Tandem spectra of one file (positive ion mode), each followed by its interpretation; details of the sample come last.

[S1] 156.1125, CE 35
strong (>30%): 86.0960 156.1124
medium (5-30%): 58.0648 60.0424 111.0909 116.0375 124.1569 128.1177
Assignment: Likely formula C7H13N3O ([M+H]+, ion C7H14N3O+). (p = 0.93). tR 202 s.
Candidates for C7H13N3O [M+H]+, with the chance of each: 2-amino-4-butan-2-yl-1,4-dihydroimidazol-5-one, CCC(C)C1N=C(N)NC1=O, p=0.12; something else, p=0.88
Peak assignments: 156.1124: precursor; 128.1177: C6H14N3+ loss of CO; 111.0909: C6H11N2+ loss of CH3NO; 86.0960: C5H12N+ loss of C2H2N2O; 58.0648: C3H8N+ loss of C4H6N2O

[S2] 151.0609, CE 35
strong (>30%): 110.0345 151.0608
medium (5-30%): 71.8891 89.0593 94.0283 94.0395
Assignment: The ion is C6H7N4O+. (p = 1.00). tR 203 s.
Peak assignments: 151.0608: precursor; 110.0345: C4H4N3O+ loss of C2H3N; 94.0395: C4H4N3+ loss of C2H3NO; 94.0283: C5H4NO+ loss of CH3N3

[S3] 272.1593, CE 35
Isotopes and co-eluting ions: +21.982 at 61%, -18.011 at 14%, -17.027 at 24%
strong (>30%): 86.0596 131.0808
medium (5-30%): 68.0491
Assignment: Likely formula C12H21N3O4 ([M+H]+, ion C12H22N3O4+). Class: Carboxylic acids and derivatives. (p = 1.00). tR 207 s.
Peak assignments: 131.0808: C5H11N2O2+ loss of C7H11NO2; 86.0596: C4H8NO+ loss of C8H14N2O3; 68.0491: C4H6N+

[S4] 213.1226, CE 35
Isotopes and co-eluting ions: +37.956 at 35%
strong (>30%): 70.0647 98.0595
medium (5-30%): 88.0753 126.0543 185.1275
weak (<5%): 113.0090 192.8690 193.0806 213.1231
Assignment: Likely formula C10H16N2O3 ([M+H]+, ion C10H17N2O3+). Class: Carboxylic acids and derivatives. (p = 0.97). tR 208 s.
Candidates for C10H16N2O3 [M+H]+, with the chance of each: 2-(morpholine-4-carbonyl)pyrrolidine-1-carbaldehyde, O=CN1CCCC1C(=O)N1CCOCC1, p=0.31; something else, p=0.69
Peak assignments: 213.1231: precursor; 185.1275: C9H17N2O2+ loss of CO; 126.0543: C6H8NO2+ loss of C4H9NO; 98.0595: C5H8NO+ loss of C5H9NO2; 88.0753: C4H10NO+ loss of C6H7NO2; 70.0647: C4H8N+ loss of C6H9NO3

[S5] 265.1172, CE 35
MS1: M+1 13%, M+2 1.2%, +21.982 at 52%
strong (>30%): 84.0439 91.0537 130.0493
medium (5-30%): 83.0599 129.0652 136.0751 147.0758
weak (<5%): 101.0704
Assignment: Level 2: Phenylacetylglutamine | C13H16N2O4 | [M+H]+ | c1cccc(CC(O)=NC(CCC(=N)O)C(=O)O)c1. (Organic acids and derivatives > Carboxylic acids and derivatives). tR 209 s.
Peak assignments: 147.0758: C5H11N2O3+ loss of C8H6O; 136.0751: C8H10NO+ from *N=C(O)Cc1ccccc1; 130.0493: C5H8NO3+ from *C(CCC(=N)O)C(=O)O; 129.0652: C5H9N2O2+ loss of C8H8O2; 101.0704: C4H9N2O+ loss of C9H8O3; 91.0537: C7H7+ benzyl/tropylium; 84.0439: C4H6NO+ loss of C9H11NO3; 83.0599: C4H7N2+ loss of C9H10O4

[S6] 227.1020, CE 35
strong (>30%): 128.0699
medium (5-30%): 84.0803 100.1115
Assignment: Likely formula C10H14N2O4 ([M+H]+, ion C10H15N2O4+). Class: Carboxylic acids and derivatives. (p = 0.75). tR 209 s.
Peak assignments: 128.0699: C6H10NO2+ loss of C4H5NO2; 84.0803: C5H10N+ loss of C5H5NO4

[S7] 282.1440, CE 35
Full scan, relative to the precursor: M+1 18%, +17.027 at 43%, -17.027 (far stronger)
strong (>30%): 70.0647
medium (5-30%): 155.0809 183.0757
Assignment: Ion formula probably C13H20N3O4+. (p = 0.78). tR 209 s.
Peak assignments: 183.0757: C8H11N2O3+ loss of C5H9NO; 155.0809: C7H11N2O2+ loss of C6H9NO2; 70.0647: C4H8N+

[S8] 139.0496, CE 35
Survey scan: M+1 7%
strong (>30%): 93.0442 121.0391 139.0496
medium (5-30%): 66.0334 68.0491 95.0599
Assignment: [M+H]+ of Urocanic acid (C6H6N2O2); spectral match. O=C(O)C=Cc1cnc[nH]1. Class: Organoheterocyclic compounds / Azoles. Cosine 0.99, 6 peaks. tR 211 s.
Peak assignments: 139.0496: precursor; 121.0391: C6H5N2O+ loss of H2O; 95.0599: C5H7N2+ loss of CO2; 93.0442: C5H5N2+ loss of CH2O2; 68.0491: C4H6N+ loss of C2HNO2; 66.0334: C4H4N+ loss of C2H3NO2

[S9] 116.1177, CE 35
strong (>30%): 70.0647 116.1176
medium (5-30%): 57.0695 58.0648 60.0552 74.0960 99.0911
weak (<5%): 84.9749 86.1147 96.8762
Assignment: Likely formula C5H13N3 ([M+H]+, ion C5H14N3+). Class: Organonitrogen compounds. (p = 0.99). tR 211 s.
Candidates for C5H13N3 [M+H]+, with the chance of each: 2-butylguanidine, CCCCN=C(N)N, p=0.22; something else, p=0.78
Peak assignments: 116.1176: precursor; 99.0911: C5H11N2+ loss of NH3; 74.0960: C4H12N+ loss of CH2N2; 70.0647: C4H8N+ loss of CH6N2; 58.0648: C3H8N+ loss of C2H6N2; 57.0695: C4H9+ loss of CH5N3

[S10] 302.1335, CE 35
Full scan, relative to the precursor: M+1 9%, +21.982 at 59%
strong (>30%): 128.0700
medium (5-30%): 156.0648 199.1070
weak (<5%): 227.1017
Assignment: Likely formula C12H19N3O6 ([M+H]+, ion C12H20N3O6+). (p = 1.00). tR 211 s.
Candidates for C12H19N3O6 [M+H]+, with the chance of each: COC(=O)N1CCCC1C(=O)NC(C)C(=O)NCC(=O)O (in silico), p=0.21; something else, p=0.79
Peak assignments: 227.1017: C10H15N2O4+ loss of C2H5NO2; 199.1070: C9H15N2O3+ loss of C3H5NO3; 156.0648: C7H10NO3+ loss of C5H10N2O3; 128.0700: C6H10NO2+ loss of C6H10N2O4

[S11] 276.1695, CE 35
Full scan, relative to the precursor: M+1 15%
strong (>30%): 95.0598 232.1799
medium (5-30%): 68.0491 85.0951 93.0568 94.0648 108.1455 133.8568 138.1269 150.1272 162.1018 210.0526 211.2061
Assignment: The ion is C15H22N3O2+. (p = 0.95). tR 212 s.
Candidates for C15H21N3O2 [M+H]+, with the chance of each: CCCCCc1cccn1C(Cc1cnc[nH]1)C(=O)O (in silico), p=0.12; something else, p=0.88
Peak assignments: 232.1799: C14H22N3+ loss of CO2; 162.1018: C9H12N3+ loss of C6H10O2; 150.1272: C10H16N+ loss of C5H6N2O2; 138.1269: C9H16N+ loss of C6H6N2O2; 95.0598: C5H7N2+ loss of C10H15NO2; 94.0648: C6H8N+ loss of C9H14N2O2; 68.0491: C4H6N+

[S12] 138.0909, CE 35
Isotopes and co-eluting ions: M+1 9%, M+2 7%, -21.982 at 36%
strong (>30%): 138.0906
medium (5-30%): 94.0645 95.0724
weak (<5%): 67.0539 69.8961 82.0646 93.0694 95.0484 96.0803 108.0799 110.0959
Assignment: Likely formula C8H11NO ([M+H]+, ion C8H12NO+). Class: Pyridines and derivatives. (p = 0.95). tR 213 s.
Peak assignments: 138.0906: precursor; 110.0959: C7H12N+ loss of CO; 108.0799: C7H10N+ loss of CH2O; 96.0803: C6H10N+ loss of C2H2O; 95.0484: C6H7O+ loss of C2H5N; 94.0645: C6H8N+ loss of C2H4O; 93.0694: C7H9+ loss of CH3NO; 82.0646: C5H8N+ loss of C3H4O; 67.0539: C5H7+ loss of C3H5NO

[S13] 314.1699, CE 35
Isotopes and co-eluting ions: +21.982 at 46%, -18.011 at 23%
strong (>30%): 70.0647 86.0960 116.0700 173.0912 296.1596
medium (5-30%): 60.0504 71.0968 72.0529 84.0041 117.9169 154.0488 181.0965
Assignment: Likely formula C14H23N3O5 ([M+H]+, ion C14H24N3O5+). Class: Polypeptides. (p = 0.97). tR 214 s.
Candidates for C14H23N3O5 [M+H]+, with the chance of each: CC(C)CC(NC=O)C(=O)NCC(=O)N1CCCC1C(=O)O (in silico), p=0.09; CCC(C)C(NC=O)C(=O)NCC(=O)N1CCCC1C(=O)O (in silico), p=0.05; something else, p=0.86
Peak assignments: 296.1596: C14H22N3O4+ loss of H2O; 181.0965: C9H13N2O2+ loss of C5H11NO3; 173.0912: C7H13N2O3+ loss of C7H11NO2; 154.0488: C7H8NO3+ loss of C7H16N2O2; 116.0700: C5H10NO2+ loss of C9H14N2O3; 86.0960: C5H12N+; 70.0647: C4H8N+

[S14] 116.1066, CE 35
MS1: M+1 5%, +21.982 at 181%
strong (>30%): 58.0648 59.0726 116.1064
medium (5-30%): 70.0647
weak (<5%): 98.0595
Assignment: The ion is C6H14NO+. (p = 1.00). tR 215 s.
Peak assignments: 116.1064: precursor; 70.0647: C4H8N+ loss of C2H6O; 58.0648: C3H8N+ loss of C3H6O

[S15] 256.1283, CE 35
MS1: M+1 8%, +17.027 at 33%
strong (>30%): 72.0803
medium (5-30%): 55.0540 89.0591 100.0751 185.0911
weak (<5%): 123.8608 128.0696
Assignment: The ion is C11H18N3O4+. Class: Carboxylic acids and derivatives. (p = 0.99). tR 215 s.
Peak assignments: 185.0911: C8H13N2O3+ loss of C3H5NO; 128.0696: C6H10NO2+ loss of C5H8N2O2; 100.0751: C5H10NO+ loss of C6H8N2O3; 89.0591: C4H9O2+ loss of C7H9N3O2; 72.0803: C4H10N+ loss of C7H8N2O4; 55.0540: C4H7+

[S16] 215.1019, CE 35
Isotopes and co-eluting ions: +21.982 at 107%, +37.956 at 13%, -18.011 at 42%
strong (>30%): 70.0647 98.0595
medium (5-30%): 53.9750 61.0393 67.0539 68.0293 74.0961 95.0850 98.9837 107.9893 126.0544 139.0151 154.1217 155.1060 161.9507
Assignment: Likely formula C9H14N2O4 ([M+H]+, ion C9H15N2O4+). Class: Carboxylic acids and derivatives. (p = 0.95). tR 216 s.
Candidates for C9H14N2O4 [M+H]+, with the chance of each: CC(NC(=O)C1CCCN1C=O)C(=O)O (in silico), p=0.19; something else, p=0.81
Peak assignments: 126.0544: C6H8NO2+ loss of C3H7NO2; 98.0595: C5H8NO+ loss of C4H7NO3; 95.0850: C7H11+ loss of C2H4N2O4; 74.0961: C4H12N+ loss of C5H3NO4; 70.0647: C4H8N+ loss of C5H7NO4; 67.0539: C5H7+ loss of C4H8N2O4

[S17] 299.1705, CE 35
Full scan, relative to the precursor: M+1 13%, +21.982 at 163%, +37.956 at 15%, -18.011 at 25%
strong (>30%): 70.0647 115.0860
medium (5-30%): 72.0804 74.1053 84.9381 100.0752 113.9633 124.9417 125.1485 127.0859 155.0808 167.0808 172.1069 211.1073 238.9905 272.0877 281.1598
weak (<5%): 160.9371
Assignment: Likely formula C13H22N4O4 ([M+H]+, ion C13H23N4O4+). (p = 0.95). tR 218 s.
Candidates for C13H22N4O4 [M+H]+, with the chance of each: CC(C)C(NC=O)C(=O)NCC(=O)N1CCCC1C(N)=O (in silico), p=0.13; something else, p=0.87
Peak assignments: 281.1598: C13H21N4O3+ loss of H2O; 211.1073: C10H15N2O3+ loss of C3H8N2O; 172.1069: C7H14N3O2+ loss of C6H9NO2; 167.0808: C8H11N2O2+ loss of C5H12N2O2; 155.0808: C7H11N2O2+ loss of C6H12N2O2; 127.0859: C6H11N2O+ loss of C7H12N2O3; 115.0860: C5H11N2O+ loss of C8H12N2O3; 100.0752: C5H10NO+ loss of C8H13N3O3; 72.0804: C4H10N+; 70.0647: C4H8N+

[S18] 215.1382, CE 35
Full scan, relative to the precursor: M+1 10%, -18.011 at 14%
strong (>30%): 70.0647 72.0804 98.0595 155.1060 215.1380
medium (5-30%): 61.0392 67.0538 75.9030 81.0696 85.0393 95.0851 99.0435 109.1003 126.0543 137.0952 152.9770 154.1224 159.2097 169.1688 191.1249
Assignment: Likely formula C10H18N2O3 ([M+H]+, ion C10H19N2O3+). (p = 0.95). tR 219 s.
Candidates for C10H18N2O3 [M+H]+, with the chance of each: Dethiobiotin, CC1NC(=O)NC1CCCCCC(=O)O, p=0.35; COC(=O)CC1NC(=O)NC1CC(C)C, p=0.05; CCCCCCC(=O)CC(=O)NC(N)=O (in silico), p=0.04; something else, p=0.56
Peak assignments: 215.1380: precursor; 155.1060: C9H15O2+ loss of CH4N2O; 154.1224: C9H16NO+ loss of CH3NO2; 137.0952: C9H13O+ loss of CH6N2O2; 126.0543: C6H8NO2+ loss of C4H11NO; 109.1003: C8H13+ loss of C2H6N2O3; 99.0435: C5H7O2+ loss of C5H12N2O; 98.0595: C5H8NO+ loss of C5H11NO2; 95.0851: C7H11+ loss of C3H8N2O3; 85.0393: C3H5N2O+ loss of C7H14O2; 81.0696: C6H9+ loss of C4H10N2O3; 72.0804: C4H10N+ loss of C6H9NO3; 70.0647: C4H8N+ loss of C6H11NO3; 67.0538: C5H7+ loss of C5H12N2O3

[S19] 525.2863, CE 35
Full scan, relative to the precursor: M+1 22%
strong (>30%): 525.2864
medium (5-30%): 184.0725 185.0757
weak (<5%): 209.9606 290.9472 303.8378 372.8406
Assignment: Unassigned. tR 220 s.

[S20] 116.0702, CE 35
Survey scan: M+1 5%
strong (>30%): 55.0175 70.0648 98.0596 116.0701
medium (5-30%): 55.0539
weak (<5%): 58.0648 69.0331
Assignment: Likely formula C5H9NO2 ([M+H]+, ion C5H10NO2+). (p = 0.95). tR 221 s.
Candidates for C5H9NO2 [M+H]+, with the chance of each: 5-hydroxypiperidin-2-one, O=C1CCC(O)CN1, p=0.07; 5-(hydroxymethyl)pyrrolidin-2-one, O=C1CCC(CO)N1, p=0.05; something else, p=0.88
Peak assignments: 116.0701: precursor; 98.0596: C5H8NO+ loss of H2O; 70.0648: C4H8N+ loss of CH2O2; 69.0331: C4H5O+ loss of CH5NO; 58.0648: C3H8N+ loss of C2H2O2; 55.0539: C4H7+ loss of CH3NO2; 55.0175: C3H3O+ loss of C2H7NO

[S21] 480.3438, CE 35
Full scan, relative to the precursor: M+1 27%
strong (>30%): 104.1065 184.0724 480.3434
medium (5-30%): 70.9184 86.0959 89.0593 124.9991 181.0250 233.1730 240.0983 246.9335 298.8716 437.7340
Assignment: Likely formula C24H50NO6P ([M+H]+, ion C24H51NO6P+). Class: Glycerophospholipids. (p = 0.93). tR 221 s.
Peak assignments: 480.3434: precursor; 240.0983: C8H19NO5P+; 184.0724: C5H15NO4P+; 181.0250: C5H10O5P+; 124.9991: C2H6O4P+; 104.1065: C5H14NO+; 86.0959: C5H12N+

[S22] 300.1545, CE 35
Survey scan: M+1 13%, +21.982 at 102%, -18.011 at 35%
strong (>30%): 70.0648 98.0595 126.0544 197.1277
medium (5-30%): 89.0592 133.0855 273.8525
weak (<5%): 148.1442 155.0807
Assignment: Likely formula C13H21N3O5 ([M+H]+, ion C13H22N3O5+). Class: Carboxylic acids and derivatives. (p = 0.94). tR 221 s.
Candidates for C13H21N3O5 [M+H]+, with the chance of each: CC(C)C(NC(=O)C1CCCN1C=O)C(=O)NCC(=O)O (in silico), p=0.14; CC(C)C(NC(=O)CNC(=O)C1CCCN1C=O)C(=O)O (in silico), p=0.07; something else, p=0.79
Peak assignments: 197.1277: C10H17N2O2+ loss of C3H5NO3; 155.0807: C7H11N2O2+ loss of C6H11NO3; 148.1442: C6H18N3O+ loss of C7H4O4; 133.0855: C6H13O3+ loss of C7H9N3O2; 126.0544: C6H8NO2+ loss of C7H14N2O3; 98.0595: C5H8NO+; 89.0592: C4H9O2+; 70.0648: C4H8N+

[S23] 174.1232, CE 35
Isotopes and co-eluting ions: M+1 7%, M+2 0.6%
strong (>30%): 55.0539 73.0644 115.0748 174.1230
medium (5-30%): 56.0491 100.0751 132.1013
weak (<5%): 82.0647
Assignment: Likely formula C7H15N3O2 ([M+H]+, ion C7H16N3O2+). (p = 0.99). tR 223 s.
Peak assignments: 174.1230: precursor; 132.1013: C6H14NO2+ loss of CH2N2; 115.0748: C6H11O2+ loss of CH5N3; 100.0751: C5H10NO+ loss of C2H6N2O; 82.0647: C5H8N+ loss of C2H8N2O2; 73.0644: C4H9O+ loss of C3H7N3O; 56.0491: C3H6N+ loss of C4H10N2O2; 55.0539: C4H7+ loss of C3H9N3O2

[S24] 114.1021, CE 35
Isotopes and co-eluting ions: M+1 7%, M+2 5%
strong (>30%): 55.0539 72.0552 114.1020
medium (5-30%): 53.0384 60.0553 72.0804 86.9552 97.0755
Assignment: Likely formula C5H11N3 ([M+H]+, ion C5H12N3+). Class: Organonitrogen compounds. (p = 0.99). tR 224 s.
Candidates for C5H11N3 [M+H]+, with the chance of each: 2-but-3-enylguanidine, C=CCCN=C(N)N, p=0.34; 2-(cyclopropylmethyl)guanidine, NC(N)=NCC1CC1, p=0.05; something else, p=0.61
Peak assignments: 114.1020: precursor; 97.0755: C5H9N2+ loss of NH3; 72.0804: C4H10N+ loss of CH2N2; 55.0539: C4H7+ loss of CH5N3; 53.0384: C4H5+ loss of CH7N3

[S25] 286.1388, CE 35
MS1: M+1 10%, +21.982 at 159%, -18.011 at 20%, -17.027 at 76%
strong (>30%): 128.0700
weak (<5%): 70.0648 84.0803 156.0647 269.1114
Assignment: Likely formula C12H19N3O5 ([M+H]+, ion C12H20N3O5+). Class: Carboxylic acids and derivatives. (p = 0.76). tR 225 s.
Peak assignments: 269.1114: C12H17N2O5+ loss of NH3; 156.0647: C7H10NO3+ loss of C5H10N2O2; 128.0700: C6H10NO2+ loss of C6H10N2O3; 84.0803: C5H10N+; 70.0648: C4H8N+

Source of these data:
Source: Homo sapiens
Instrument: Obitrap ID-X Tribrid
Material: tibial bone
Decomposition stage: Fresh
Clinical group: deceased body donor
Time: 2-10 days (fresh, pre-placement)
Method: HILIC, positive ESI, metabolomics
Dataset: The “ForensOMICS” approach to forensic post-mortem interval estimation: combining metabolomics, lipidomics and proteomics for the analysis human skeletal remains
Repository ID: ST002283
